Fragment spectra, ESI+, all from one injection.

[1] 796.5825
57.071 / 3, 60.081 / 6 C3H10N+, 67.055 / 4 C5H7+, 70.066 / 6 C4H8N+, 71.073 / 4, 81.070 / 4 C6H9+, 86.097 / 40 C5H12N+, 91.055 / 4, 98.984 / 4, 125.000 / 23 C2H6O4P+, 146.982 / 4, 184.073 / 100 C5H15NO4P+, 185.077 / 4, 653.542 / 4
Annotation: Ion formula probably C45H83NO8P+. Eluted at 5.7 min.

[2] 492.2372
57.071 / 67 C4H9+, 71.086 / 100 C5H11+, 84.045 / 18 C4H6NO+, 85.011 / 16 C4H5S+, 113.006 / 15 C5H5OS+, 113.133 / 13 C8H17+, 116.017 / 16 C4H6NOS+, 130.032 / 31 C5H8NOS+, 216.032 / 14, 234.043 / 17, 260.167 / 26 C13H26NO2S+, 346.167 / 23, 363.194 / 67 C16H31N2O5S+, 417.205 / 25 C19H33N2O6S+ loss of C2H5NO2
Annotation: Ion C21H38N3O8S+, likely [M+H]+ of C21H37N3O8S; structure open. Likely class: Carboxylic acids and derivatives. Eluted at 2.6 min.
Chance of each structure for C21H37N3O8S [M+H]+: CCCCC(CC)COC(=O)CCSCC(NC(=O)CCC(N)C(=O)O)C(=O)NCC(=O)O (in silico) (0.13); CCCCCCCCOC(=O)CCSCC(NC(=O)CCC(N)C(=O)O)C(=O)NCC(=O)O (in silico) (0.04); none of these (0.83)

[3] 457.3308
81.070 / 61 C6H9+, 85.029 / 77 C4H5O2+, 93.070 / 54 C7H9+, 95.086 / 100 C7H11+, 105.070 / 52 C8H9+, 107.086 / 71 C8H11+, 119.086 / 83 C9H11+, 121.101 / 54 C9H13+, 133.101 / 49 C10H13+, 145.101 / 59 C11H13+, 147.117 / 49 C11H15+, 159.117 / 56 C12H15+, 187.148 / 51 C14H19+, 457.332 / 48 C29H45O4+ (precursor)
Annotation: Composition C29H45O4+; not identified further. Eluted at 2.7 min.

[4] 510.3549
57.071 / 33 C4H9+, 62.061 / 29 C2H8NO+, 67.055 / 21 C5H7+, 81.070 / 27 C6H9+, 85.029 / 21 C4H5O2+, 88.040 / 47 C3H6NO2+, 95.086 / 22 C7H11+, 98.984 / 33 H4O4P+, 104.107 / 31 C5H14NO+, 155.010 / 24 C3H8O5P+, 184.073 / 25 C5H15NO4P+, 337.272 / 34, 369.335 / 100 C23H45O3+, 370.339 / 25
Annotation: Composition C25H53NO7P+; not identified further. Likely class: Glycerophospholipids. Eluted at 3.3 min.

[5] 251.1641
55.055 / 38 C4H7+, 56.965 / 37, 67.055 / 70 C5H7+, 69.070 / 49 C5H9+, 79.055 / 68 C6H7+, 81.070 / 100 C6H9+, 91.055 / 50 C7H7+, 93.070 / 60 C7H9+, 95.086 / 93 C7H11+, 105.070 / 44 C8H9+, 109.101 / 46 C8H13+, 136.062 / 63, 182.997 / 49, 201.007 / 83
Annotation: Composition C15H23O3+; not identified further. Eluted at 7.1 min.

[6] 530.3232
55.055 / 11 C4H7+, 67.055 / 36 C5H7+, 69.070 / 16 C5H9+, 79.055 / 23 C6H7+, 81.070 / 34 C6H9+, 86.097 / 31 C5H12N+, 91.055 / 24 C7H7+, 93.070 / 27 C7H9+, 95.086 / 23 C7H11+, 104.107 / 50 C5H14NO+, 105.070 / 15 C8H9+, 184.073 / 15 C5H15NO4P+, 389.304 / 100 C25H41O3+, 390.308 / 26
Annotation: Composition C27H49NO7P+; not identified further. Likely class: Glycerophospholipids. Eluted at 3.0 min.

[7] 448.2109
58.996 / 11 C2H3S+, 67.055 / 13 C5H7+, 76.022 / 26 C2H6NS+, 81.070 / 27 C6H9+, 84.045 / 23 C4H6NO+, 116.016 / 23 C4H6NOS+, 144.011 / 9 C5H6NO2S+, 162.022 / 24 C5H8NO3S+, 179.048 / 12, 198.131 / 16 C11H20NS+, 198.149 / 9 C11H20NO2+, 216.141 / 13 C11H22NOS+, 301.157 / 100 C14H25N2O3S+, 302.161 / 17
Annotation: Ion C19H34N3O7S+, likely [M+H]+ of C19H33N3O7S; structure open. Likely class: Carboxylic acids and derivatives. Eluted at 2.5 min.
Chance of each structure for C19H33N3O7S [M+H]+: CCCCCCC(CC=O)SCC(NC(=O)CCC(N)C(=O)O)C(=O)NCC(=O)O (0.42); CCCCCCCC(C=O)SCC(NC(=O)CCC(N)C(=O)O)C(=O)NCC(=O)O (in silico) (0.04); none of these (0.54)

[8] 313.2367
67.055 / 32 C5H7+, 69.070 / 19 C5H9+, 71.086 / 29 C5H11+, 81.070 / 33 C6H9+, 91.055 / 30 C7H7+, 93.070 / 21 C7H9+, 95.086 / 23 C7H11+, 107.086 / 20 C8H11+, 109.101 / 27 C8H13+, 133.101 / 23 C10H13+, 141.127 / 26 C9H17O+, 147.080 / 100 C10H11O+, 277.216 / 27 C18H29O2+ loss of 2 H2O, 295.226 / 59 C18H31O3+ loss of H2O
Annotation: Composition C18H33O4+; not identified further. Eluted at 2.7 min.
Chance of each structure for C18H32O4 [M+H]+: CCCCCC(=O)CCCC(=O)CCCCCCCC(=O)O (in silico) (0.08); none of these (0.92)

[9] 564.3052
60.081 / 11 C3H10N+, 67.055 / 5 C5H7+, 71.073 / 6, 79.055 / 5 C6H7+, 86.097 / 57 C5H12N+, 91.055 / 6 C7H7+, 93.070 / 4 C7H9+, 104.107 / 100 C5H14NO+, 125.000 / 22, 146.982 / 16 C2H5NaO4P+, 184.073 / 90, 505.232 / 29 C25H39NaO7P+ loss of C3H9N, 506.235 / 8, 564.305 / 12 C28H48NNaO7P+ (precursor)
Annotation: Composition C28H48NNaO7P+; not identified further. Likely class: Glycerophospholipids. Eluted at 2.8 min.

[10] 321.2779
55.055 / 34 C4H7+, 57.071 / 24 C4H9+, 67.055 / 81 C5H7+, 69.070 / 52 C5H9+, 79.055 / 22 C6H7+, 81.070 / 100 C6H9+, 83.086 / 40 C6H11+, 93.070 / 31 C7H9+, 95.086 / 96 C7H11+, 97.101 / 32 C7H13+, 107.086 / 24 C8H11+, 109.101 / 46 C8H13+, 121.101 / 22 C9H13+, 321.277 / 27 C21H37O2+ (precursor)
Annotation: Composition C21H37O2+; not identified further. Eluted at 3.6 min.

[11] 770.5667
60.081 / 6 C3H10N+, 67.055 / 2, 71.074 / 3, 81.070 / 2, 86.097 / 31 C5H12N+, 87.100 / 2, 91.055 / 1, 95.086 / 2, 98.984 / 4, 104.107 / 2, 125.000 / 23 C2H6O4P+, 184.073 / 100 C5H15NO4P+, 185.077 / 6, 628.536 / 3
Annotation: Composition C43H81NO8P+; not identified further. Likely class: Glycerophospholipids. Eluted at 3.8 min.

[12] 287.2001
56.965 / 46, 67.055 / 41 C5H7+, 69.070 / 39 C5H9+, 81.070 / 43 C6H9+, 93.070 / 38 C7H9+, 95.086 / 63 C7H11+, 105.070 / 41 C8H9+, 107.086 / 40 C8H11+, 109.101 / 44 C8H13+, 121.101 / 70 C9H13+, 133.065 / 100 C9H9O+, 203.143 / 71 C14H19O+ loss of C5H8O, 215.119 / 43, 224.124 / 48
Annotation: Composition C19H27O2+; not identified further. Eluted at 2.6 min.

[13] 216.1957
55.055 / 78 C4H7+, 57.071 / 43 C4H9+, 69.070 / 84 C5H9+, 81.070 / 64 C6H9+, 83.086 / 87 C6H11+, 95.086 / 51 C7H11+, 97.102 / 50 C7H13+, 107.086 / 48 C8H11+, 121.101 / 44 C9H13+ loss of C3H13NO2, 126.091 / 46, 163.148 / 100 C12H19+ loss of 2 H2O + NH3, 181.159 / 68 C12H21O+ loss of H2O + NH3, 198.112 / 66, 200.128 / 39
Annotation: Level 3: related to the [M+H]+ ion of 12-Hydroxy lauric acid, O=C(O)CCCCCCCCCCCO, with +HN -O (-0.9840 Da). So [M+H]+ of C12H25NO2. The scaffold is a hypothesis. Eluted at 2.6 min.

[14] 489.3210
81.070 / 84 C6H9+, 93.070 / 66 C7H9+, 95.086 / 100 C7H11+, 105.070 / 74 C8H9+, 107.086 / 80 C8H11+, 109.101 / 53 C8H13+, 119.086 / 94 C9H11+, 121.101 / 54 C9H13+, 133.101 / 70 C10H13+, 145.101 / 75 C11H13+, 159.117 / 57 C12H15+, 173.132 / 58 C13H17+, 175.148 / 48 C13H19+, 187.148 / 47 C14H19+
Annotation: Formula only (level 4): ion C29H45O6+; adduct uncertain. Eluted at 2.7 min.

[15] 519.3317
81.070 / 68 C6H9+, 95.086 / 70 C7H11+, 105.070 / 88 C8H9+, 107.086 / 72 C8H11+, 119.086 / 100 C9H11+, 133.101 / 77 C10H13+, 145.101 / 93 C11H13+, 157.101 / 61 C12H13+, 159.117 / 80 C12H15+, 173.132 / 70 C13H17+, 187.148 / 59 C14H19+, 464.267 / 81, 483.311 / 91 C30H43O5+ loss of 2 H2O, 501.320 / 95 C30H45O6+ loss of H2O
Annotation: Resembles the [M+H]+ spectrum of 9-acetyl-17-hydroxy-10,14-dimethyl-20-oxahexacyclo[11.9.0.0<2,10>.0<4,9>.0<14, 19>.0<19,21>]docosane (CC(=O)C12CCCCC1CC1C3CC4OC45CC(O)CCC5(C)C3CCC12C, m/z 387.2894); the precursor differs by +C5H8O4. Likely C30H46O7, observed as [M+H]+. Treat the relationship as a lead only. Eluted at 2.6 min.

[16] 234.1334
70.066 / 45 C4H8N+, 81.034 / 20 C5H5O+, 81.070 / 20 C6H9+, 84.081 / 65 C5H10N+, 91.055 / 20 C7H7+, 105.070 / 32 C8H9+, 120.081 / 25 C8H10N+, 188.924 / 22, 193.930 / 34, 214.108 / 24, 214.143 / 25, 216.123 / 100 C10H18NO4+ loss of H2O, 232.117 / 76, 234.130 / 43
Annotation: Ion formula probably C10H20NO5+. Eluted at 5.8 min.
Chance of each structure for C10H19NO5 [M+H]+: OCC1OC(O)C(N2CCCC2)C(O)C1O (in silico) (0.11); none of these (0.89)

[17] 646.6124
55.055 / 11 C4H7+, 67.055 / 15 C5H7+, 69.070 / 10 C5H9+, 79.055 / 12 C6H7+, 81.070 / 14 C6H9+, 82.066 / 40 C5H8N+, 93.070 / 12 C7H9+, 95.086 / 16 C7H11+, 262.252 / 89 C18H32N+, 263.256 / 16, 264.268 / 100 C18H34N+, 265.271 / 18, 282.278 / 12, 628.602 / 15 C42H78NO2+ loss of H2O
Annotation: ceramide; Cer 42:3;O2; C42H79NO3; [M+H]+. Eluted at 5.0 min.

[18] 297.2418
55.055 / 34 C4H7+, 57.071 / 39 C4H9+, 67.055 / 86 C5H7+, 69.070 / 46 C5H9+, 71.086 / 48 C5H11+, 79.055 / 35 C6H7+, 81.070 / 96 C6H9+, 83.086 / 31 C6H11+, 93.070 / 43 C7H9+, 95.086 / 81 C7H11+, 99.081 / 32 C6H11O+, 107.086 / 36 C8H11+, 109.101 / 39 C8H13+, 279.231 / 100 C18H31O2+ loss of H2O
Annotation: Lipid FA 18:1;O2 (C18H34O4, [M+H-H2O]+), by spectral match. Only the carbons, unsaturation and extra oxygens of the chain are known. Belongs to fatty acid. Eluted at 2.8 min.

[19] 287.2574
55.055 / 63 C4H7+, 57.071 / 53 C4H9+, 67.055 / 34 C5H7+, 69.070 / 100 C5H9+, 71.086 / 41 C5H11+, 81.070 / 68 C6H9+, 83.086 / 63 C6H11+, 93.070 / 46 C7H9+, 95.086 / 61 C7H11+, 97.102 / 36 C7H13+, 107.086 / 39 C8H11+, 109.101 / 36 C8H13+, 121.101 / 43 C9H13+, 237.221 / 36 C16H29O+ loss of CH6O2
Annotation: Ion C17H35O3+, likely [M+H]+ of C17H34O3; structure open. Likely class: Fatty Acyls. Eluted at 3.2 min.
Chance of each structure for C17H34O3 [M+H]+: methyl 10-hydroxyhexadecanoate, CCCCCCC(O)CCCCCCCCC(=O)OC (0.05); methyl 9-hydroxyhexadecanoate, CCCCCCCC(O)CCCCCCCC(=O)OC (0.05); Methyl 16-hydroxyhexadecanoate, COC(=O)CCCCCCCCCCCCCCCO (0.04); methyl 8-hydroxyhexadecanoate, CCCCCCCCC(O)CCCCCCC(=O)OC (0.03); methyl 7-hydroxyhexadecanoate, CCCCCCCCCC(O)CCCCCC(=O)OC (0.03); none of these (0.80)

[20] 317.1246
81.069 / 17 C6H9+, 99.080 / 15, 159.092 / 9 C10H11N2+, 196.087 / 10 C12H10N3+, 197.095 / 7, 198.102 / 10 C12H12N3+, 212.082 / 8 C12H10N3O+, 214.097 / 24 C12H12N3O+, 228.113 / 30 C13H14N3O+ loss of C2H3NO3, 274.118 / 9 C14H16N3O3+ loss of HNCO, 285.098 / 11 C14H13N4O3+ loss of CH4O, 299.113 / 100 C15H15N4O3+ loss of H2O, 300.116 / 17, 317.124 / 18 C15H17N4O4+ (precursor)
Annotation: Ion C15H17N4O4+, likely [M+H]+ of C15H16N4O4; structure open. Likely class: Pteridines and derivatives. Eluted at 2.3 min.

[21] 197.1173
55.055 / 6 C4H7+, 67.055 / 14 C5H7+, 69.070 / 16 C5H9+, 71.050 / 6 C4H7O+, 81.070 / 11 C6H9+, 83.086 / 5 C6H11+, 91.055 / 6 C7H7+, 93.070 / 7 C7H9+, 95.086 / 8 C7H11+, 107.086 / 6 C8H11+ loss of C3H6O3, 109.101 / 100 C8H13+ loss of C3H4O3, 110.105 / 9, 121.101 / 5, 127.112 / 20
Annotation: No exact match. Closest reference: 6-[(2Z)-pent-2-en-1-yl]oxan-2-one, CCC=CCC1CCCC(=O)O1 ([M+H]+ 169.1223), shifted by +27.9949 (+CO). So [M+H]+ of C11H16O3. The formula is firmer than the structure. Eluted at 2.6 min.

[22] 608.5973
56.050 / 7 C3H6N+, 57.071 / 7 C4H9+, 67.055 / 7 C5H7+, 69.071 / 6 C5H9+, 79.055 / 9 C6H7+, 81.070 / 8 C6H9+, 82.066 / 22 C5H8N+, 96.081 / 7 C6H10N+, 238.252 / 8 C16H32N+, 250.252 / 100 C17H32N+, 251.256 / 18, 264.268 / 25 C18H34N+, 268.263 / 10 C17H34NO+, 590.585 / 9 C39H76NO2+ loss of H2O
Annotation: Ion C39H78NO3+, likely [M+H]+ of C39H77NO3; structure open. Likely class: Sphingolipids. Eluted at 4.9 min.

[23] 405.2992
67.055 / 30 C5H7+, 81.070 / 55 C6H9+, 95.086 / 42 C7H11+, 105.070 / 63 C8H9+, 107.086 / 38 C8H11+, 119.086 / 31 C9H11+, 133.101 / 52 C10H13+, 145.101 / 30 C11H13+, 147.117 / 31 C11H15+, 159.117 / 74 C12H15+, 161.132 / 31 C12H17+, 369.278 / 100 C25H37O2+ loss of 2 H2O, 370.281 / 29, 387.289 / 96 C25H39O3+ loss of H2O
Annotation: Composition C25H41O4+; not identified further. Likely class: Steroids and steroid derivatives. Eluted at 2.8 min.

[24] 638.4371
60.081 / 6 C3H10N+, 71.073 / 3, 86.097 / 30 C5H12N+, 87.100 / 2, 98.984 / 2, 104.107 / 3, 125.000 / 20 C2H6O4P+, 184.073 / 100 C5H15NO4P+, 185.077 / 6, 638.439 / 3 C32H65NO9P+ (precursor)
Annotation: Composition C32H65NO9P+; not identified further. Likely class: Glycerophospholipids. Eluted at 3.0 min.

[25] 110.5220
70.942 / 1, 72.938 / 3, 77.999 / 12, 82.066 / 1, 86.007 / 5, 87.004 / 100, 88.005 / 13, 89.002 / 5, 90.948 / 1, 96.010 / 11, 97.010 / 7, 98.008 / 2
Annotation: No confident match or formula. Eluted at 6.4 min.

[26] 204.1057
55.055 / 26 C4H7+, 58.996 / 53 C2H3S+, 60.045 / 45 C2H6NO+, 73.011 / 15 C3H5S+, 76.022 / 18 C2H6NS+, 81.070 / 57 C6H9+, 86.097 / 17 C5H12N+, 86.990 / 28 C3H3OS+, 100.112 / 100 C6H14N+, 105.001 / 19 C3H5O2S+ loss of C6H13N, 115.058 / 18 C6H11S+ loss of C3H7NO2, 158.100 / 35 C8H16NS+ loss of CH2O2, 187.079 / 97 C9H15O2S+ loss of NH3, 204.105 / 87 C9H18NO2S+ (precursor)
Annotation: Ion C9H18NO2S+, likely [M+H]+ of C9H17NO2S; structure open. Likely class: Carboxylic acids and derivatives. Eluted at 2.4 min.
Chance of each structure for C9H17NO2S [M+H]+: 2-pentyl-1,3-thiazolidine-4-carboxylic acid, CCCCCC1NC(C(=O)O)CS1 (0.27); 2-pentan-2-yl-1,3-thiazolidine-4-carboxylic acid, CCCC(C)C1NC(C(=O)O)CS1 (0.12); CC(C)CCC1NC(C(=O)O)CS1 (in silico) (0.04); CCC(C)CC1NC(C(=O)O)CS1 (in silico) (0.03); none of these (0.54)

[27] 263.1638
81.070 / 32 C6H9+, 83.050 / 53 C5H7O+, 91.055 / 27 C7H7+, 93.070 / 30 C7H9+, 105.070 / 58 C8H9+, 107.086 / 50 C8H11+, 109.101 / 25 C8H13+, 119.086 / 69 C9H11+, 133.101 / 74 C10H13+, 137.096 / 100 C9H13O+, 147.080 / 27 C10H11O+, 161.096 / 45 C11H13O+, 203.143 / 48 C14H19O+ loss of C2H4O2, 263.163 / 76 C16H23O3+ (precursor)
Annotation: Composition C16H23O3+; not identified further. Eluted at 2.7 min.

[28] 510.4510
55.055 / 3, 57.034 / 3, 57.071 / 4, 60.081 / 12 C3H10N+, 67.055 / 3, 81.070 / 4, 85.029 / 100 C4H5O2+, 86.032 / 3, 88.040 / 3, 95.086 / 3, 98.984 / 3, 337.273 / 3, 369.336 / 4 C23H45O3+, 510.451 / 43 C31H60NO4+ (precursor)
Annotation: Fragments are those of a acylcarnitine. Mass fits CAR 24:1, C31H59NO4, as [M+H]+. Eluted at 3.3 min.

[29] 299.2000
55.055 / 11 C4H7+, 67.055 / 13 C5H7+, 69.070 / 11 C5H9+, 81.070 / 18 C6H9+, 93.070 / 16 C7H9+, 95.086 / 16 C7H11+, 105.070 / 11 C8H9+, 109.101 / 12 C8H13+, 121.101 / 14 C9H13+, 131.085 / 11 C10H11+, 145.101 / 84 C11H13+, 280.263 / 24, 282.278 / 12, 299.200 / 100 C20H27O2+ (precursor)
Annotation: Composition C20H27O2+; not identified further. Eluted at 2.8 min.
Chance of each structure: CC(C)(O)c1ccc2c(c1)CCC1C(C)(C(=O)O)CCCC21C as [M+H-H2O]+ (0.24); C=CCc1ccc2c(c1)CCC1C(C)(C(=O)O)CCCC21C as [M+H]+ (0.05); 3,4-didehydroretinoic acid, CC(C=CC1=C(C)C=CCC1(C)C)=CC=CC(C)=CC(=O)O as [M+H]+ (0.04); none of these (0.67)

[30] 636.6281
56.050 / 6 C3H6N+, 67.055 / 7 C5H7+, 69.071 / 6 C5H9+, 81.070 / 7 C6H9+, 82.066 / 30 C5H8N+, 96.081 / 7 C6H10N+, 250.252 / 38 C17H32N+, 251.256 / 9, 252.268 / 9 C17H34N+, 264.268 / 100 C18H34N+, 265.271 / 19, 268.299 / 9 C18H38N+, 282.279 / 9 C18H36NO+, 618.614 / 14
Annotation: Level 3: Cer 41:1;O2 | C41H81NO3 | [M+H]+. Only the total of carbons and double bonds is known. Eluted at 5.4 min.

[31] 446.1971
58.996 / 15 C2H3S+, 70.066 / 14, 76.022 / 100 C2H6NS+, 83.050 / 24 C5H7O+, 84.045 / 30 C4H6NO+, 86.097 / 15, 116.017 / 24 C4H6NOS+, 130.050 / 16 C5H8NO3+, 139.112 / 65 C9H15O+, 162.022 / 41 C5H8NO3S+, 179.048 / 80 C5H11N2O3S+, 233.059 / 20, 271.059 / 32, 308.090 / 49 C10H18N3O6S+
Annotation: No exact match. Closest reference: a known compound, CC(C)=CCCC(C)=CCNC(CCC(=O)NC(CS)C(=O)NCC(=O)O)C(=O)O ([M+H]+ 444.2163), shifted by +1.9793 (+O -CH2). Ion C19H32N3O7S+, neutral C19H31N3O7S. The formula is firmer than the structure. Eluted at 2.3 min.

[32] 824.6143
60.081 / 6 C3H10N+, 67.055 / 1, 71.073 / 5, 81.070 / 1, 86.097 / 37 C5H12N+, 87.100 / 2, 98.984 / 3, 104.107 / 2, 125.000 / 22 C2H6O4P+, 146.982 / 4, 162.955 / 1, 184.073 / 100 C5H15NO4P+, 185.077 / 5, 764.597 / 1
Annotation: Ion C47H87NO8P+, likely [M+H]+ of C47H86NO8P; structure open. Likely class: Glycerophospholipids. Eluted at 5.6 min.

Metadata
Sample origin: Mus musculus
Instrument: Q Exactive Plus
Study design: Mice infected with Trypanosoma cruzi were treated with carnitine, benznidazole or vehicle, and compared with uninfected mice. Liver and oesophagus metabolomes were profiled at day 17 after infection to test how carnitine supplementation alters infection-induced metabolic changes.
Treatment: uninfected, no treatment
Time: 17 days after infection
Method: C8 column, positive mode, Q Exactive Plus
Material: liver
Strain: C3H/HeJ
Health: healthy
Project: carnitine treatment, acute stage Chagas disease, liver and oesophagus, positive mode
